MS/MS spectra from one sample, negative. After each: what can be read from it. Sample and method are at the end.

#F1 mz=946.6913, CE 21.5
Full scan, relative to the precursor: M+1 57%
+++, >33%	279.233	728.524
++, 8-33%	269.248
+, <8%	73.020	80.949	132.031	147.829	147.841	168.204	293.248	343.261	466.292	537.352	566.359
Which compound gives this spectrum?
Unknown. Retention time: 1064 s.

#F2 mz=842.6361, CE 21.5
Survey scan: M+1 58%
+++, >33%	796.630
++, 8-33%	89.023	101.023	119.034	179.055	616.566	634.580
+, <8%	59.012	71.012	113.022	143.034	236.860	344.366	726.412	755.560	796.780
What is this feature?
Composition C47H88NO11-; not identified further. Likely class: Sphingolipids. Estimated probability 1.00. Retention time: 1065 s.
Annotated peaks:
  m/z 179.055 C6H11O6-
  m/z 616.566 C40H74NO3-
  m/z 796.630 C46H86NO9- (loss of CH2O2)

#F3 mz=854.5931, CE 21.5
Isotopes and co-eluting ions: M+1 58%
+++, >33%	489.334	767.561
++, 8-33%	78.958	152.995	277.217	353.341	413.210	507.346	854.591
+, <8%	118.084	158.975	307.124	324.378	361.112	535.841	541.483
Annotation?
Likely formula C47H86NO10P ([M-H]-, ion C47H85NO10P-). Likely class: Glycerophospholipids. Estimated probability 0.98. Retention time: 1088 s.
Annotated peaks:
  m/z 277.217 C18H29O2-
  m/z 353.341 C23H45O2-
  m/z 413.210 C21H34O6P-
  m/z 489.334 C26H50O6P-
  m/z 507.346 C26H52O7P-
  m/z 541.483 C33H65O5-
  m/z 767.561 C44H80O8P- (loss of C3H5NO2)
  m/z 854.591 C47H85NO10P- (precursor)

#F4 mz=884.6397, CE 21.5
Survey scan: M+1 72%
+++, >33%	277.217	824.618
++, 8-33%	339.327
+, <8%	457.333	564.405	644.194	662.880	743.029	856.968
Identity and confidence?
Level 3: PC 18:3_22:0 | C48H90NO8P | [M+HCOO]-. Retention time: 1094 s.
Annotated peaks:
  m/z 277.217 C18H29O2-
  m/z 339.327 C22H43O2-
  m/z 564.405 C29H59NO7P-
  m/z 824.618 C47H87NO8P- (loss of C2H4O2)

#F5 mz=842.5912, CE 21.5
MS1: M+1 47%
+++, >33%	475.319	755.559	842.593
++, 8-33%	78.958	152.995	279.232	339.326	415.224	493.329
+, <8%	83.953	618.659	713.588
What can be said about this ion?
Likely formula C46H86NO10P ([M-H]-, ion C46H85NO10P-). Likely class: Glycerophospholipids. Estimated probability 1.00. Retention time: 1100 s.
Annotated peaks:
  m/z 279.232 C18H31O2-
  m/z 339.326 C22H43O2-
  m/z 475.319 C25H48O6P-
  m/z 493.329 C25H50O7P-
  m/z 755.559 C43H80O8P- (loss of C3H5NO2)
  m/z 842.593 C46H85NO10P- (precursor)

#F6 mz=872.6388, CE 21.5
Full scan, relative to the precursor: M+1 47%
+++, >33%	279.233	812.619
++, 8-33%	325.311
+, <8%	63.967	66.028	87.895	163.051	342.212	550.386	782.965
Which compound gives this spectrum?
phosphatidylcholine; PC 18:2_21:0; C47H90NO8P; [M+HCOO]-. Retention time: 1109 s.
Annotated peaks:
  m/z 279.233 C18H31O2-
  m/z 325.311 C21H41O2-
  m/z 550.386 C28H57NO7P-
  m/z 812.619 C46H87NO8P- (loss of C2H4O2)

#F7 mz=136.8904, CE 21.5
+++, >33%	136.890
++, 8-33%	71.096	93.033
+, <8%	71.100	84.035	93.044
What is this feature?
Unknown. Retention time: 1114 s.

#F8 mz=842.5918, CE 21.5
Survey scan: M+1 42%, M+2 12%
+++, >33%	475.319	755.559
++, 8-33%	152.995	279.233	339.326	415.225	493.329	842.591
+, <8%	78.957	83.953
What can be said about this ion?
Likely formula C46H86NO10P ([M-H]-, ion C46H85NO10P-). Likely class: Glycerophospholipids. Estimated probability 1.00. Retention time: 1120 s.
Annotated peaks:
  m/z 152.995 C3H6O5P-
  m/z 279.233 C18H31O2-
  m/z 339.326 C22H43O2-
  m/z 415.225 C21H36O6P-
  m/z 475.319 C25H48O6P-
  m/z 493.329 C25H50O7P-
  m/z 755.559 C43H80O8P- (loss of C3H5NO2)
  m/z 842.591 C46H85NO10P- (precursor)

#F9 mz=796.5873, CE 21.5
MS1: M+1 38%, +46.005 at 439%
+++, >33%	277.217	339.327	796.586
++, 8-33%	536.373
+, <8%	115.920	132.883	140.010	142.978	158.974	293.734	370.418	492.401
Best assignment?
Likely formula C45H84NO8P ([M-H]-, ion C45H83NO8P-). Likely class: Glycerophospholipids. Estimated probability 0.99. Retention time: 1125 s.
Annotated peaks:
  m/z 277.217 C18H29O2-
  m/z 339.327 C22H43O2-
  m/z 536.373 C27H55NO7P-
  m/z 796.586 C45H83NO8P- (precursor)

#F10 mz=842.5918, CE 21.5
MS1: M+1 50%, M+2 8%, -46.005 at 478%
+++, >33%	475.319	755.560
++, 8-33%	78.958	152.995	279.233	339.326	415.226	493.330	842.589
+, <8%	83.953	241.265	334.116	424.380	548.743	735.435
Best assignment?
Composition C46H85NO10P-; not identified further. Likely class: Glycerophospholipids. Estimated probability 1.00. Retention time: 1130 s.
Annotated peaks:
  m/z 152.995 C3H6O5P-
  m/z 279.233 C18H31O2-
  m/z 339.326 C22H43O2-
  m/z 415.226 C21H36O6P-
  m/z 475.319 C25H48O6P-
  m/z 493.330 C25H50O7P-
  m/z 755.560 C43H80O8P- (loss of C3H5NO2)
  m/z 842.589 C46H85NO10P- (precursor)

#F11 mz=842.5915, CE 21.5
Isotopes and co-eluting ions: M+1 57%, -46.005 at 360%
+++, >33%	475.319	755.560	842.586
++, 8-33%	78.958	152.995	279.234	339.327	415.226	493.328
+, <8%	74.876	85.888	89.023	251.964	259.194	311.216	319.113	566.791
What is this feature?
Head-group and chain ions give phosphatidylserine: PS 18:2_22:0, C46H86NO10P, [M-H]-. Chain lengths come from the fragments; sn-positions and double-bond positions are open. Retention time: 1141 s.
Annotated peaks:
  m/z 152.995 C3H6O5P-
  m/z 279.234 C18H31O2-
  m/z 319.113 C24H15O-
  m/z 339.327 C22H43O2-
  m/z 415.226 C21H36O6P-
  m/z 475.319 C25H48O6P-
  m/z 755.560 C43H80O8P- (loss of C3H5NO2)
  m/z 842.586 C46H85NO10P- (precursor)

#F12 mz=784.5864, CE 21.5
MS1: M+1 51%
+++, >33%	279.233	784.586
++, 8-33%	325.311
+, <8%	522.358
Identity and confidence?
Lipid: PE 18:2_21:0 (C44H84NO8P, [M-H]-). Retention time: 1143 s.
Annotated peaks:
  m/z 279.233 C18H31O2-
  m/z 325.311 C21H41O2-
  m/z 522.358 C26H53NO7P-
  m/z 784.586 C44H83NO8P- (precursor)

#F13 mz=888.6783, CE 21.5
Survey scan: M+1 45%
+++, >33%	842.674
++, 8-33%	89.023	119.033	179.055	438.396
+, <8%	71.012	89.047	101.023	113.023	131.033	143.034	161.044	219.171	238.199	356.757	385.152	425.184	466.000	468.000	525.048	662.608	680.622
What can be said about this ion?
Composition C49H94NO12-; not identified further. Likely class: Sphingolipids. Estimated probability 0.99. Retention time: 1147 s.
Annotated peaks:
  m/z 438.396 C27H52NO3-
  m/z 662.608 C42H80NO4-
  m/z 842.674 C48H92NO10- (loss of CH2O2)

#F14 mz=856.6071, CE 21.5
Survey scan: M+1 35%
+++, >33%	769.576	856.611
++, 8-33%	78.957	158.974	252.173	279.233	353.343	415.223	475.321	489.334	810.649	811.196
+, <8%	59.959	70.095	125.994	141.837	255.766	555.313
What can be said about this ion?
Likely formula C47H88NO10P ([M-H]-, ion C47H87NO10P-). Estimated probability 0.94. Retention time: 1151 s.
Annotated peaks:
  m/z 252.173 C11H27NO3P-
  m/z 279.233 C18H31O2-
  m/z 353.343 C23H45O2-
  m/z 475.321 C28H46NO3P-•
  m/z 489.334 C26H50O6P-
  m/z 769.576 C44H82O8P- (loss of C3H5NO2)
  m/z 856.611 C47H87NO10P- (precursor)

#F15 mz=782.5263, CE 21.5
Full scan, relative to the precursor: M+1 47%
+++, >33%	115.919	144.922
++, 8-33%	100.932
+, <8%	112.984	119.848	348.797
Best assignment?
Not annotated. Retention time: 1153 s.

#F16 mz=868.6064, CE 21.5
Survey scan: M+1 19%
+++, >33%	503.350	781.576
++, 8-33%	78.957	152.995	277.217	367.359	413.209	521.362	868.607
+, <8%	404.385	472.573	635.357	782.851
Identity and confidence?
Likely formula C48H88NO10P ([M-H]-, ion C48H87NO10P-). Likely class: Glycerophospholipids. Estimated probability 1.00. Retention time: 1158 s.
Annotated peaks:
  m/z 152.995 C3H6O5P-
  m/z 277.217 C18H29O2-
  m/z 413.209 C21H34O6P-
  m/z 503.350 C27H52O6P-
  m/z 521.362 C27H54O7P-
  m/z 781.576 C45H82O8P- (loss of C3H5NO2)
  m/z 868.607 C48H87NO10P- (precursor)

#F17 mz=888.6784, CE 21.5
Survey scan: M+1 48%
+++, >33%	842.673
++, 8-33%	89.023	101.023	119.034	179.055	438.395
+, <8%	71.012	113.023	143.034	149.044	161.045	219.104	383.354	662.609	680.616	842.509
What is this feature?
Composition C49H94NO12-; not identified further. Likely class: Sphingolipids. Estimated probability 0.99. Retention time: 1168 s.
Annotated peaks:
  m/z 161.045 C6H9O5-
  m/z 179.055 C6H11O6-
  m/z 438.395 C27H52NO3-
  m/z 662.609 C42H80NO4-
  m/z 842.673 C48H92NO10- (loss of CH2O2)

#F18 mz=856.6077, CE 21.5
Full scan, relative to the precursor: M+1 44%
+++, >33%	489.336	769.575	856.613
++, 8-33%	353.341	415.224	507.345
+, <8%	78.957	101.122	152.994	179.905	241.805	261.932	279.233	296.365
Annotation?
Likely formula C47H88NO10P ([M-H]-, ion C47H87NO10P-). Likely class: Glycerophospholipids. Estimated probability 0.99. Retention time: 1169 s.
Annotated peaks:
  m/z 279.233 C18H31O2-
  m/z 415.224 C21H36O6P-
  m/z 489.336 C26H50O6P-
  m/z 507.345 C26H52O7P-
  m/z 769.575 C44H82O8P- (loss of C3H5NO2)
  m/z 856.613 C47H87NO10P- (precursor)

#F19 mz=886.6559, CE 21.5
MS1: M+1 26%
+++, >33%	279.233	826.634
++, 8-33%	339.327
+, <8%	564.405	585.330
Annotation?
Fragments are those of a phosphatidylcholine. Mass fits PC 18:2_22:0, C48H92NO8P, as [M+HCOO]-. Retention time: 1175 s.
Annotated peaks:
  m/z 279.233 C18H31O2-
  m/z 339.327 C22H43O2-
  m/z 826.634 C47H89NO8P- (loss of C2H4O2)

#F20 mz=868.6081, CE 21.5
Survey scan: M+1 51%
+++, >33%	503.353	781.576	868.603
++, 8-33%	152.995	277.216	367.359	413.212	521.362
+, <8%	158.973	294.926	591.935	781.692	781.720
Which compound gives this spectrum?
Likely formula C48H88NO10P ([M-H]-, ion C48H87NO10P-). Likely class: Glycerophospholipids. Estimated probability 0.99. Retention time: 1179 s.
Annotated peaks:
  m/z 413.212 C28H29O3-
  m/z 503.353 C30H50NO3P-•
  m/z 521.362 C27H54O7P-
  m/z 781.576 C45H82O8P- (loss of C3H5NO2)
  m/z 868.603 C48H87NO10P- (precursor)

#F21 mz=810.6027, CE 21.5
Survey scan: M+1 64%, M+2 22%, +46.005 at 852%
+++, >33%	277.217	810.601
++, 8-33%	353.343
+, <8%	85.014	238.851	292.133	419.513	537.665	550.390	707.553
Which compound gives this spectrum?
Likely formula C46H86NO8P ([M-H]-, ion C46H85NO8P-). Estimated probability 0.99. Retention time: 1179 s.
Annotated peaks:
  m/z 277.217 C18H29O2-
  m/z 353.343 C23H45O2-
  m/z 810.601 C46H85NO8P- (precursor)

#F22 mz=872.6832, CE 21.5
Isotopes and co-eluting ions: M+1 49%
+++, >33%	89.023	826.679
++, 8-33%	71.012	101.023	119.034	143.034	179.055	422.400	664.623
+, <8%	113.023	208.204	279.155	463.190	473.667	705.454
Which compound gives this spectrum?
Composition C49H94NO11-; not identified further. Estimated probability 0.98. Retention time: 1185 s.
Annotated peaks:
  m/z 179.055 C6H11O6-
  m/z 422.400 C27H52NO2-
  m/z 664.623 C42H82NO4-
  m/z 826.679 C48H92NO9- (loss of CH2O2)

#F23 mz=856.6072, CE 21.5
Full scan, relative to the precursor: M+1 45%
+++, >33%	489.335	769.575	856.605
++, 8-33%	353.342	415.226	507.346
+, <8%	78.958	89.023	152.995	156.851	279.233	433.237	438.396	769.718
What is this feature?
Likely formula C47H88NO10P ([M-H]-, ion C47H87NO10P-). Likely class: Glycerophospholipids. Estimated probability 0.99. Retention time: 1190 s.
Annotated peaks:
  m/z 152.995 C3H6O5P-
  m/z 279.233 C18H31O2-
  m/z 353.342 C23H45O2-
  m/z 415.226 C21H36O6P-
  m/z 489.335 C26H50O6P-
  m/z 507.346 C26H52O7P-
  m/z 769.575 C44H82O8P- (loss of C3H5NO2)
  m/z 856.605 C47H87NO10P- (precursor)

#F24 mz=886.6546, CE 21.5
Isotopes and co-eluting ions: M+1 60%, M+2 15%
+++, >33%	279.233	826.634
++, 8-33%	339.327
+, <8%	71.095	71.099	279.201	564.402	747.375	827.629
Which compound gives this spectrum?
phosphatidylcholine; PC 18:2_22:0; C48H92NO8P; [M+HCOO]-. Retention time: 1195 s.
Annotated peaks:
  m/z 279.233 C18H31O2-
  m/z 339.327 C22H43O2-
  m/z 826.634 C47H89NO8P- (loss of C2H4O2)

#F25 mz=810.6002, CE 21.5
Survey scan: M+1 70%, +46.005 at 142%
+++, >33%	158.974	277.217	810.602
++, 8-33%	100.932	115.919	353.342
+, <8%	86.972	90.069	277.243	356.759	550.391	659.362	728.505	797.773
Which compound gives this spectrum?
Likely formula C46H86NO8P ([M-H]-, ion C46H85NO8P-). Likely class: Glycerophospholipids. Estimated probability 0.98. Retention time: 1195 s.
Annotated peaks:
  m/z 277.217 C18H29O2-
  m/z 353.342 C23H45O2-
  m/z 810.602 C46H85NO8P- (precursor)

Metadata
Species: Solanum lycopersicum
Instrument: Thermo Q Exactive Plus Orbitrap
Extract: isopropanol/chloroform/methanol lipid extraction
Strain: Moneymaker
Material: roots
Method: C30 reversed phase, negative mode
Treatment: control (no waterlogging)
This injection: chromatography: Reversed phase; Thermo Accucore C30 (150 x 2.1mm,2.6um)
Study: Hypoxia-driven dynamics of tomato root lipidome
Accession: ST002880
